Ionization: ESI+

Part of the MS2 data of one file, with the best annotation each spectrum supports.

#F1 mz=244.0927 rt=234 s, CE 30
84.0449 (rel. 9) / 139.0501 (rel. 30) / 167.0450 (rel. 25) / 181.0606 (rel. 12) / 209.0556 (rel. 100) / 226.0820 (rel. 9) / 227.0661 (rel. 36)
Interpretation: The ion is C9H14N3O5+. (p = 1.00).
Peaks: 227.0661: C9H11N2O5+ loss of NH3; 226.0820: C9H12N3O4+ loss of H2O; 209.0556: C9H9N2O4+ loss of H2O + NH3; 181.0606: C8H9N2O3+ loss of CH5NO2; 167.0450: C7H7N2O3+ loss of C2H7NO2; 139.0501: C6H7N2O2+ loss of C3H7NO3; 84.0449: C4H6NO+ loss of C5H8N2O4

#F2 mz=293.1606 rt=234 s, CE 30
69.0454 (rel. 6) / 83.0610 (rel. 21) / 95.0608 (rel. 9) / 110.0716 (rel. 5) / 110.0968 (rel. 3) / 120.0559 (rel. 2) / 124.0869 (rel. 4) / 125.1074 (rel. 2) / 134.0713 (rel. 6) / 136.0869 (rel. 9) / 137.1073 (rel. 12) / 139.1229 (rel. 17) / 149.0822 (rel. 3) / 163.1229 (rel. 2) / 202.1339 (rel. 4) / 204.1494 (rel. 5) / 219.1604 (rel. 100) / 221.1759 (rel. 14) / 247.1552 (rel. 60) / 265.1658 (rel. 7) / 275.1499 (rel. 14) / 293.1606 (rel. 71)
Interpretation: The ion is C14H21N4O3+. Class: Carboxylic acids and derivatives. (p = 0.99).
Peaks: 293.1606: precursor; 275.1499: C14H19N4O2+ loss of H2O; 265.1658: C13H21N4O2+ loss of CO; 247.1552: C13H19N4O+ loss of CH2O2; 221.1759: C12H21N4+ loss of C2O3; 219.1604: C12H19N4+ loss of C2H2O3; 204.1494: C12H18N3+ loss of C2H3NO3; 139.1229: C8H15N2+ loss of C6H6N2O3; 137.1073: C8H13N2+ loss of C6H8N2O3; 136.0869: C7H10N3+ loss of C7H11NO3; 134.0713: C7H8N3+ loss of C7H13NO3; 124.0869: C6H10N3+ loss of C8H11NO3; 110.0716: C5H8N3+ loss of C9H13NO3; 95.0608: C5H7N2+ loss of C9H14N2O3; 83.0610: C4H7N2+; 69.0454: C3H5N2+
Ranked candidates for C14H20N4O3 [M+H]+: 0.10 CC(C)CC1NC=CN(C(Cc2cnc[nH]2)C(=O)O)C1=O (in silico); 0.90 not listed

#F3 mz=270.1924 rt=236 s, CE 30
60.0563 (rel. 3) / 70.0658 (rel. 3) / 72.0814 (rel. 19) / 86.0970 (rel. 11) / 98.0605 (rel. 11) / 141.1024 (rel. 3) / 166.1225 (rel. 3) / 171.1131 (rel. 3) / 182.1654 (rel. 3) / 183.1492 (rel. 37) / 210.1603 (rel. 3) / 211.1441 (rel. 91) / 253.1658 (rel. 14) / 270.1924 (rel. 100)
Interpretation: Likely formula C12H23N5O2 ([M+H]+, ion C12H24N5O2+). Class: Carboxylic acids and derivatives. (p = 0.97).
Peaks: 270.1924: precursor; 253.1658: C12H21N4O2+ loss of NH3; 211.1441: C11H19N2O2+ loss of CH5N3; 183.1492: C10H19N2O+ loss of C2H5N3O; 98.0605: C5H8NO+ loss of C7H16N4O; 86.0970: C5H12N+ loss of C7H12N4O2; 72.0814: C4H10N+ loss of C8H14N4O2
Ranked candidates for C12H23N5O2 [M+H]+: 0.44 cyclo(L-Leu-Arg), CC(C)CC1NC(=O)C(CCCNC(=N)N)NC1=O; 0.07 CCC(C)C1NC(=O)C(CCCNC(=N)N)NC1=O (in silico); 0.49 not listed

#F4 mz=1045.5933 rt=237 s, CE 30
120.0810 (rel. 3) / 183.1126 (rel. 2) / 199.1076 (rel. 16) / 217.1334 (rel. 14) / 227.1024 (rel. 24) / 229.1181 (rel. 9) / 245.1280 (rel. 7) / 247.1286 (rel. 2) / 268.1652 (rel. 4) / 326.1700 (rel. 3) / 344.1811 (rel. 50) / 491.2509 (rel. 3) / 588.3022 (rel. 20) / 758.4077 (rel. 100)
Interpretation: Not annotated.

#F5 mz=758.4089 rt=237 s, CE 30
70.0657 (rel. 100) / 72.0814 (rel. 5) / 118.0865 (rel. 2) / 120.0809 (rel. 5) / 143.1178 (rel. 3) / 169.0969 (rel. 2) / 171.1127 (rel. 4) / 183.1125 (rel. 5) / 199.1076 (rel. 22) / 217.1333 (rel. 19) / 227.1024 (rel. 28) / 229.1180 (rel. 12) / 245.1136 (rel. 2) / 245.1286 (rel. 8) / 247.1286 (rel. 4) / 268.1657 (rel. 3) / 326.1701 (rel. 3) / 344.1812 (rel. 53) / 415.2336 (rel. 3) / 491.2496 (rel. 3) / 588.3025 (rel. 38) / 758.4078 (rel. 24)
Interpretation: Likely formula C37H55N7O10 ([M+H]+, ion C37H56N7O10+). Class: Carboxylic acids and derivatives. (p = 0.99).
Peaks: 758.4078: precursor; 588.3025: C29H42N5O8+ loss of C8H14N2O2; 344.1812: C15H26N3O6+; 245.1286: C14H17N2O2+; 229.1180: C10H17N2O4+; 227.1024: C10H15N2O4+; 217.1333: C13H17N2O+; 199.1076: C9H15N2O3+; 183.1125: C9H15N2O2+; 120.0809: C8H10N+; 72.0814: C4H10N+; 70.0657: C4H8N+
Ranked candidates for C37H55N7O10 [M+H]+: 0.19 CC(NC(=O)C(N)C(C)C)C(=O)N1CCCC1C(=O)NC(Cc1ccccc1)C(=O)N1CCCC1C(=O)NC(CCC(=O)O)C(=O)NC(C(=O)O)C(C)C (in silico); 0.81 not listed
